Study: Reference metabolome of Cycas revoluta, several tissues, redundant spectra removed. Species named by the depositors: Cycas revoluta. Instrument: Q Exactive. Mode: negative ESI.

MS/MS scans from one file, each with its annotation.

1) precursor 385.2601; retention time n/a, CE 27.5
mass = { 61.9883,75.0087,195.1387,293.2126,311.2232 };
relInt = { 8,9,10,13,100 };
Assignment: Composition C21H37O6-; not identified further. Likely class: Fatty Acyls.
Peaks: 75.0087: C2H3O3- | 195.1387: C12H19O2- | 293.2126: C18H29O3- | 311.2232: C18H31O4-

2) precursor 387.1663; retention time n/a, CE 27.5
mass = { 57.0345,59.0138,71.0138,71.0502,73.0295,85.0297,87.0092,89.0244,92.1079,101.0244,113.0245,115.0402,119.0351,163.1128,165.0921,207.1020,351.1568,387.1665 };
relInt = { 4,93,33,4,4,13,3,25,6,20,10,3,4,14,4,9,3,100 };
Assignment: C18H27O9-; most likely C18H28O9 as [M-H]-. No structure assigned. Likely class: Fatty Acyls.
Ranked candidates for C18H28O9 [M-H]-: 12:4+3O fatty acyl hexoside, O=C(O)CC1CCC(=O)C1CC=CCCOC1OC(CO)C(O)C(O)C1O (30%) | CC=CC(CC1C(=O)CCC1CC(=O)O)OC1OC(CO)C(O)C(O)C1O (7%) | beta-Glucopyranosyl-11-hydroxyjasmonic acid, CC(C=CCC1C(=O)CCC1CC(=O)O)OC1OC(CO)C(O)C(O)C1O (5%) | O=C(O)CC1CCC(=O)C1CC=CCCOC1C(CO)OC(O)C(O)C1O (4%) | CCC=CCC1C(=O)CC(OC2OC(CO)C(O)C(O)C2O)C1CC(=O)O (4%) | none of these (50%)
Peaks: 59.0138: C2H3O2- | 71.0138: C3H3O2- | 71.0502: C4H7O- | 85.0297: C4H5O2- | 89.0244: C3H5O3- | 101.0244: C4H5O3- | 113.0245: C5H5O3- | 119.0351: C4H7O4- | 163.1128: C11H15O- | 207.1020: C12H15O3- | 387.1665: C18H27O9- precursor

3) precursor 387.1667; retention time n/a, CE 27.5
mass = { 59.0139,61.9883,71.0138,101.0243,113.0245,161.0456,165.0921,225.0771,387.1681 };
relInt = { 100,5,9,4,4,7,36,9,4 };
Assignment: C18H27O9-; most likely C18H28O9 as [M-H]-. No structure assigned.
Peaks: 59.0139: C2H3O2- | 71.0138: C3H3O2- | 161.0456: C6H9O5- | 165.0921: C10H13O2- | 225.0771: C11H13O5- | 387.1681: C18H27O9- precursor

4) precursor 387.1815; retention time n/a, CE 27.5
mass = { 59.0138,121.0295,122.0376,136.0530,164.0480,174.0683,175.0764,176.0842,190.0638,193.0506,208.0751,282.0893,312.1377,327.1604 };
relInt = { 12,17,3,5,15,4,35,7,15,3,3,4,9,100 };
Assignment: Composition C22H27O6-; not identified further.
Peaks: 59.0138: C2H3O2- | 121.0295: C7H5O2- | 164.0480: C9H8O3-• | 175.0764: C11H11O2- | 190.0638: C11H10O3-• | 327.1604: C20H23O4-

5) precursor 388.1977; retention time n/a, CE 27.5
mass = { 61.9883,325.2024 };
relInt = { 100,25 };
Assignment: Composition C18H30NO8-; not identified further.
